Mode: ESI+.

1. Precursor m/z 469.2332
79.0545 (9)(C6H7+)  81.0703 (16)(C6H9+)  91.0542 (3)  93.0699 (14)(C7H9+)  95.0858 (16)(C7H11+)  105.0698 (3)  107.0857 (7)(C8H11+)  109.1012 (6)(C8H13+)  121.1010 (3)  123.1168 (2)  133.1005 (2)  134.9818 (100)(CH5NaO4P+)  135.1169 (2)  209.0190 (5)(C4H11NaO6P+)  226.1791 (2)  323.1605 (1)  335.2584 (43)(C21H35O3+)  357.2414 (15)  375.2491 (2)  451.2227 (2)  469.2331 (77)(C22H39NaO7P+ precursor).
Interpretation: Likely formula C22H39O7P ([M+Na]+, ion C22H39NaO7P+). It comes off at 5.0 min.

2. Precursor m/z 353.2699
79.0546 (13)(C6H7+)  81.0702 (74)(C6H9+)  83.0858 (8)(C6H11+)  91.0545 (10)(C7H7+)  93.0702 (47)(C7H9+)  95.0858 (57)(C7H11+)  105.0703 (13)(C8H9+)  107.0859 (23)(C8H11+)  109.1013 (44)(C8H13+)  119.0857 (7)(C9H11+)  121.1016 (42)(C9H13+)  123.1170 (14)(C9H15+)  131.0858 (25)(C10H11+)  133.1013 (13)(C10H13+)  135.1172 (58)(C10H15+)  145.1010 (9)(C11H13+)  147.1170 (14)(C11H15+)  149.1329 (13)(C11H17+)  159.1165 (12)(C12H15+)  161.1325 (11)(C12H17+)  163.1493 (24)  173.1324 (21)(C13H17+)  187.1484 (12)(C14H19+)  195.1127 (14)  197.0601 (6)  243.2121 (28)  261.2221 (100)(C18H29O+ (loss of C3H8O3))  353.2704 (11)(C21H37O4+ precursor).
Interpretation: The ion is C21H37O4+. Likely class: Fatty Acyls. It comes off at 5.0 min.

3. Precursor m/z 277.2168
79.0546 (62)(C6H7+)  81.0701 (29)(C6H9+)  83.0856 (7)(C6H11+)  91.0544 (22)(C7H7+)  93.0701 (100)(C7H9+)  95.0858 (21)(C7H11+)  105.0699 (6)(C8H9+)  107.0856 (68)(C8H11+)  109.0653 (6)(C7H9O+)  109.1012 (21)(C8H13+)  119.0857 (10)(C9H11+)  121.1013 (57)(C9H13+)  123.1170 (4)(C9H15+)  133.1012 (19)(C10H13+)  135.1170 (80)(C10H15+)  145.1016 (5)(C11H13+)  147.1175 (18)(C11H15+)  149.1327 (44)(C11H17+)  163.1479 (7)(C12H19+)  165.0546 (9)  206.0958 (5)  277.2165 (68)(C18H29O2+ precursor).
Interpretation: The ion is C18H29O2+. It comes off at 5.1 min.

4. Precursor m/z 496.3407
86.0966 (19)(C5H12N+)  104.1071 (82)(C5H14NO+)  125.0000 (8)(C2H6O4P+)  184.0736 (100)(C5H15NO4P+)  258.1103 (1)  313.2737 (3)  478.3299 (8)(C24H49NO6P+ (loss of H2O))  496.3405 (19)(C24H51NO7P+ precursor).
Interpretation: Fragments are those of a lysophosphatidylcholine. Mass fits LPC 16:0, C24H50NO7P, as [M+H]+. The spectrum gives chain length, not branching or attachment site. It comes off at 5.1 min.

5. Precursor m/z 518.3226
86.0968 (11)(C5H12N+)  95.0853 (1)(C7H11+)  104.1071 (100)(C5H14NO+)  146.9818 (15)(C2H5NaO4P+)  180.8415 (1)  313.2733 (10)(C19H37O3+)  459.2484 (65)(C21H41NaO7P+ (loss of C3H9N))  502.4255 (1)  518.3240 (20)(C24H50NNaO7P+ precursor).
Interpretation: [M+Na]+ of LPC 16:0, C24H50NO7P; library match, given at the level the spectrum supports. (lysophosphatidylcholine). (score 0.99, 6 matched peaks). It comes off at 5.1 min.

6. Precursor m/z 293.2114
79.0545 (62)(C6H7+)  81.0701 (41)(C6H9+)  83.0493 (17)(C5H7O+)  83.0856 (13)(C6H11+)  91.0543 (29)(C7H7+)  93.0700 (42)(C7H9+)  95.0857 (26)(C7H11+)  97.1014 (25)(C7H13+)  105.0700 (46)(C8H9+)  107.0493 (22)(C7H7O+)  107.0856 (73)(C8H11+)  109.1013 (26)(C8H13+)  117.0700 (12)(C9H9+)  119.0857 (39)(C9H11+)  121.1012 (25)(C9H13+)  125.0963 (37)(C8H13O+)  131.0857 (19)(C10H11+)  133.1013 (39)(C10H13+)  135.0804 (13)(C9H11O+)  145.1012 (21)(C11H13+)  147.1170 (27)(C11H15+)  149.0964 (100)(C10H13O+)  159.1174 (15)(C12H15+)  189.1120 (12)  219.1749 (17)(C15H23O+ (loss of C3H6O2))  229.1952 (12)(C17H25+ (loss of CH2O2 + H2O))  257.1905 (19)(C18H25O+ (loss of 2 H2O))  275.2005 (82)(C18H27O2+ (loss of H2O)).
Interpretation: The ion is C18H29O3+. Likely class: Fatty Acyls. It comes off at 5.1 min.

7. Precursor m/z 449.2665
79.0545 (6)(C6H7+)  81.0701 (28)(C6H9+)  83.0858 (10)(C6H11+)  91.0544 (4)(C7H7+)  93.0700 (9)(C7H9+)  95.0856 (28)(C7H11+)  97.0649 (2)  97.1014 (7)(C7H13+)  105.0700 (4)(C8H9+)  107.0857 (7)(C8H11+)  109.1013 (14)(C8H13+)  112.9999 (40)(CH6O4P+)  119.0857 (5)(C9H11+)  121.1013 (7)(C9H13+)  123.1169 (7)(C9H15+)  133.1012 (6)(C10H13+)  135.1170 (4)(C10H15+)  137.1323 (2)  147.1171 (4)(C11H15+)  149.1327 (3)  161.1327 (3)  163.1484 (2)  169.0263 (33)(C4H10O5P+)  175.1483 (3)  187.0369 (4)  245.2264 (3)  263.2373 (6)(C18H31O+)  337.2740 (100)(C21H37O3+).
Interpretation: Likely formula C22H41O7P ([M+H]+, ion C22H42O7P+). Likely class: Glycerophospholipids. It comes off at 5.1 min.
Possible structures for C22H41O7P [M+H]+ (probability): CCCCCC=CCC=CCCCCCCCC(=O)OCC(O)COP(=O)(O)OC (44%); CCCCCC=CCC=CCCCCCCCC(=O)OC(CO)COP(=O)(O)OC (in silico) (5%); not listed (51%)

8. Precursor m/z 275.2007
79.0546 (12)(C6H7+)  81.0702 (12)(C6H9+)  83.0857 (3)(C6H11+)  91.0544 (15)(C7H7+)  93.0701 (12)(C7H9+)  95.0856 (5)(C7H11+)  97.1021 (3)(C7H13+)  105.0699 (29)(C8H9+)  107.0491 (5)(C7H7O+)  107.0855 (15)(C8H11+)  109.1016 (5)(C8H13+)  117.0700 (6)(C9H9+)  119.0854 (19)(C9H11+)  121.1012 (12)(C9H13+)  131.0856 (5)(C10H11+)  133.1014 (26)(C10H13+)  135.1172 (3)(C10H15+)  145.1016 (12)(C11H13+)  147.1171 (18)(C11H15+)  149.0964 (34)(C10H13O+)  157.1015 (3)(C12H13+)  159.1166 (6)(C12H15+)  161.1328 (5)(C12H17+)  173.1326 (3)(C13H17+)  229.1956 (5)(C17H25+ (loss of CH2O2))  239.1801 (9)(C18H23+ (loss of 2 H2O))  257.1906 (17)(C18H25O+ (loss of H2O))  275.2001 (100)(C18H27O2+ precursor).
Interpretation: The ion is C18H27O2+. Likely class: Fatty Acyls. It comes off at 5.2 min.

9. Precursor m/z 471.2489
79.0546 (3)  81.0702 (17)(C6H9+)  83.0857 (6)(C6H11+)  91.0543 (2)  93.0701 (4)  95.0856 (14)(C7H11+)  97.1013 (4)(C7H13+)  105.0698 (2)  107.0856 (3)  109.1013 (6)(C8H13+)  119.0856 (3)  121.1013 (4)(C9H13+)  123.1170 (3)  133.1011 (3)  134.9818 (100)(CH5NaO4P+)  135.1170 (3)  147.1170 (2)  209.0184 (2)  337.2738 (45)(C21H37O3+)  359.2556 (11)(C21H36NaO3+)  471.2488 (45)(C22H41NaO7P+ precursor).
Interpretation: Likely formula C22H41O7P ([M+Na]+, ion C22H41NaO7P+). Likely class: Glycerophospholipids. It comes off at 5.2 min.
Possible structures for C22H41O7P [M+Na]+ (probability): CCCCCC=CCC=CCCCCCCCC(=O)OCC(O)COP(=O)(O)OC (43%); CCCCCC=CCC=CCCCCCCCC(=O)OC(CO)COP(=O)(O)OC (in silico) (6%); not listed (51%)

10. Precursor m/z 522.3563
86.0966 (13)(C5H12N+)  104.1071 (26)(C5H14NO+)  124.9998 (7)(C2H6O4P+)  184.0735 (100)(C5H15NO4P+)  504.3468 (4)  522.3531 (6)(C26H53NO7P+ precursor).
Interpretation: LPC 18:1, C26H52NO7P, [M+H]+; lysophosphatidylcholine by its class-specific fragments. It comes off at 5.2 min.

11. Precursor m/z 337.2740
79.0543 (12)(C6H7+)  81.0701 (46)(C6H9+)  83.0496 (1)  83.0858 (18)(C6H11+)  91.0543 (5)(C7H7+)  93.0699 (14)(C7H9+)  95.0857 (51)(C7H11+)  97.0648 (4)(C6H9O+)  97.1014 (12)(C7H13+)  105.0699 (6)(C8H9+)  107.0858 (10)(C8H11+)  109.1013 (29)(C8H13+)  119.0859 (7)(C9H11+)  121.1013 (12)(C9H13+)  123.0801 (2)  123.1171 (10)(C9H15+)  133.1010 (8)(C10H13+)  135.1172 (7)(C10H15+)  137.0958 (2)  137.1330 (2)  147.1167 (2)(C11H15+)  149.1326 (6)(C11H17+)  161.1330 (5)(C12H17+)  163.1486 (5)(C12H19+)  175.1484 (5)(C13H19+)  245.2263 (4)(C18H29+ (loss of C3H8O3))  263.2367 (5)(C18H31O+ (loss of C3H6O2))  337.2739 (100)(C21H37O3+ precursor).
Interpretation: The ion is C21H37O3+. It comes off at 5.2 min.

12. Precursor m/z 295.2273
79.0546 (34)(C6H7+)  81.0337 (34)(C5H5O+)  81.0701 (65)(C6H9+)  83.0857 (20)(C6H11+)  91.0544 (25)(C7H7+)  93.0701 (75)(C7H9+)  95.0494 (34)(C6H7O+)  95.0856 (43)(C7H11+)  97.1013 (13)(C7H13+)  99.0805 (33)(C6H11O+)  105.0700 (53)(C8H9+)  107.0857 (62)(C8H11+)  109.1015 (21)(C8H13+)  119.0857 (12)(C9H11+)  121.1016 (44)(C9H13+)  125.0964 (12)(C8H13O+)  131.0856 (10)(C10H11+)  133.1011 (12)(C10H13+)  135.1170 (50)(C10H15+)  147.1169 (29)(C11H15+)  149.1321 (9)(C11H17+)  151.1119 (62)(C10H15O+)  161.1331 (31)(C12H17+)  165.1272 (11)(C11H17O+)  167.1067 (10)(C10H15O2+)  171.1178 (9)  179.1434 (100)(C12H19O+)  277.2161 (93)(C18H29O2+ (loss of H2O)).
Interpretation: Likely formula C18H30O3 ([M+H]+, ion C18H31O3+). It comes off at 5.3 min.

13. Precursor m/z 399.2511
83.0858 (28)(C6H11+)  98.9843 (19)(H4O4P+)  101.0963 (32)(C6H13O+ (*CCOCCCC))  143.0105 (8)(C2H8O5P+)  146.9681 (3)  199.0731 (100)(C6H16O5P+)  299.1622 (39)(C12H28O6P+ (*OP(=O)(OCCOCCCC)OCCOCCCC))  339.9556 (3)  380.8188 (4)  399.2542 (6)(C18H40O7P+ precursor).
Interpretation: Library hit: Tri(butoxyethyl)phosphate; C18H39O7P; [M+H]+; CCCCOCCOP(=O)(OCCOCCCC)OCCOCCCC. Belongs to Organic acids and derivatives / Organic phosphoric acids and derivatives. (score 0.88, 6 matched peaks). It comes off at 5.3 min.

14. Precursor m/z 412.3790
81.0699 (2)  84.0808 (3)  85.0650 (5)(C5H9O+)  95.0857 (1)  102.0914 (14)(C5H12NO+)  123.1167 (3)(C9H15+)  184.1692 (1)  255.2318 (53)(C16H31O2+)  269.2843 (1)  272.2583 (11)(C16H34NO2+)  312.2894 (77)(C19H38NO2+)  356.3173 (3)  412.3787 (100)(C25H50NO3+ precursor).
Interpretation: Likely formula C25H49NO3 ([M+H]+, ion C25H50NO3+). Likely class: Fatty Acyls. It comes off at 5.3 min.
Possible structures for C25H49NO3 [M+H]+ (probability): CCCCCCCCCCCCCC(=O)OCCN1C(C)(C)CC(O)CC1(C)C (in silico) (18%); not listed (82%)

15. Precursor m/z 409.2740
81.0701 (27)(C6H9+)  91.0543 (18)(C7H7+)  93.0700 (42)(C7H9+)  95.0492 (38)(C6H7O+)  95.0856 (33)(C7H11+)  105.0700 (55)(C8H9+)  107.0855 (26)(C8H11+)  119.0856 (48)(C9H11+)  121.0648 (18)(C8H9O+)  121.1013 (18)(C9H13+)  123.0804 (17)(C8H11O+)  131.0856 (21)(C10H11+)  133.1013 (23)(C10H13+)  135.0806 (13)(C9H11O+)  143.0859 (16)(C11H11+)  145.1013 (42)(C11H13+)  147.0806 (29)(C10H11O+)  147.1170 (23)(C11H15+)  151.0756 (27)(C9H11O2+)  157.1013 (28)(C12H13+)  159.1171 (20)(C12H15+)  165.0912 (67)(C10H13O2+)  171.1168 (14)(C13H15+)  175.1120 (14)(C12H15O+)  183.1172 (19)(C14H15+)  203.1434 (31)(C14H19O+)  221.1538 (100)(C14H21O2+)  409.2741 (32)(C27H37O3+ precursor).
Interpretation: The ion is C27H37O3+. Likely class: Prenol lipids. It comes off at 5.4 min.

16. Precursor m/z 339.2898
79.0545 (4)(C6H7+)  81.0701 (22)(C6H9+)  83.0857 (24)(C6H11+)  93.0699 (11)(C7H9+)  95.0856 (24)(C7H11+)  97.0647 (3)(C6H9O+)  97.1012 (20)(C7H13+)  99.0800 (2)(C6H11O+)  107.0855 (8)(C8H11+)  109.1012 (12)(C8H13+)  111.0807 (2)(C7H11O+)  111.1169 (3)(C8H15+)  121.1014 (14)(C9H13+)  123.1173 (4)(C9H15+)  135.1168 (13)(C10H15+)  135.9488 (2)  149.1328 (5)(C11H17+)  223.8695 (2)  227.8065 (2)  265.2521 (4)(C18H33O+ (loss of C3H6O2))  339.2899 (100)(C21H39O3+ precursor).
Interpretation: The ion is C21H39O3+. Likely class: Glycerolipids. It comes off at 5.4 min.

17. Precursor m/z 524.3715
86.0966 (19)(C5H12N+)  104.1070 (87)(C5H14NO+)  124.9997 (8)(C2H6O4P+)  184.0734 (100)(C5H15NO4P+)  258.1103 (1)  341.3047 (1)  506.3604 (10)(C26H53NO6P+ (loss of H2O))  524.3713 (20)(C26H55NO7P+ precursor).
Interpretation: [M+H]+ of LPC 18:0, C26H54NO7P (rule-based lipid annotation). It comes off at 5.4 min.

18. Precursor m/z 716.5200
79.0546 (9)(C6H7+)  81.0701 (32)(C6H9+)  83.0858 (8)(C6H11+)  85.1013 (9)(C6H13+)  91.0542 (5)(C7H7+)  93.0701 (12)(C7H9+)  95.0855 (32)(C7H11+)  97.1012 (10)(C7H13+)  105.0699 (3)  107.0855 (10)(C8H11+)  109.1012 (18)(C8H13+)  112.9994 (4)  119.0857 (5)(C9H11+)  121.1011 (11)(C9H13+)  123.1166 (5)(C9H15+)  131.0861 (3)  135.1166 (3)  147.1172 (3)  169.0261 (14)(C4H10O5P+)  239.2368 (3)  306.2780 (4)  313.2733 (10)(C19H37O3+)  573.4887 (75)(C37H65O4+)  575.5026 (100)(C37H67O4+)  587.5077 (25)  601.5131 (13)  640.2650 (3)  662.1858 (3).
Interpretation: Lipid: PE 34:2 (C39H74NO8P, [M+H]+). It comes off at 5.4 min.

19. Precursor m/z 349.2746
81.0701 (12)(C6H9+)  91.0541 (4)(C7H7+)  93.0699 (14)(C7H9+)  95.0855 (12)(C7H11+)  105.0700 (15)(C8H9+)  107.0855 (11)(C8H11+)  109.1013 (12)(C8H13+)  119.0854 (20)(C9H11+)  121.1012 (24)(C9H13+)  123.0804 (25)(C8H11O+)  131.0853 (12)(C10H11+)  133.1012 (12)(C10H13+)  135.1171 (5)(C10H15+)  137.0962 (3)(C9H13O+)  145.1013 (12)(C11H13+)  147.1169 (4)(C11H15+)  157.1017 (8)(C12H13+)  159.1169 (4)(C12H15+)  161.0959 (3)(C11H13O+)  169.1015 (3)(C13H13+)  171.1172 (3)(C13H15+)  173.1323 (4)(C13H17+)  179.1434 (23)(C12H19O+)  187.1485 (4)(C14H19+)  209.1322 (3)  293.2127 (18)  331.2627 (3)(C22H35O2+ (loss of H2O))  349.2744 (100)(C22H37O3+ precursor).
Interpretation: The ion is C22H37O3+. It comes off at 5.4 min.

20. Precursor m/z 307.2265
79.0545 (71)(C6H7+)  81.0701 (50)(C6H9+)  83.0493 (19)(C5H7O+)  83.0857 (23)(C6H11+)  91.0543 (33)(C7H7+)  93.0700 (59)(C7H9+)  95.0856 (31)(C7H11+)  97.1013 (49)(C7H13+)  105.0700 (43)(C8H9+)  107.0492 (20)(C7H7O+)  107.0856 (100)(C8H11+)  109.1013 (29)(C8H13+)  117.0698 (17)(C9H9+)  119.0856 (41)(C9H11+)  121.1012 (34)(C9H13+)  125.0961 (80)(C8H13O+)  131.0855 (26)(C10H11+)  133.1012 (46)(C10H13+)  135.0804 (25)(C9H11O+)  145.1012 (24)(C11H13+)  147.1168 (35)(C11H15+)  149.0962 (84)(C10H13O+)  153.0911 (19)  159.1170 (24)(C12H15+)  203.1276 (35)  219.1747 (55)  257.1898 (21)(C18H25O+ (loss of CH6O2))  275.2004 (97)(C18H27O2+ (loss of CH4O)).
Interpretation: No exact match. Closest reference: FA 18:4;O ([M+H]+ 293.2111), shifted by +14.0157 (+CH2). That gives C19H30O3 ([M+H]+). Most simply one more CH2 (methylated form or homolog), position undetermined. The formula is firmer than the structure. It comes off at 5.5 min.

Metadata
Sample origin: Cucumis melo
MS platform: q-exactive
This injection: treatment: seed bacterization with Bacillus subtilis 3610; material: stem; time: 45 days plant
Title: Bacterized plants 2 - control and 3610
Tags: Bacillus, melon
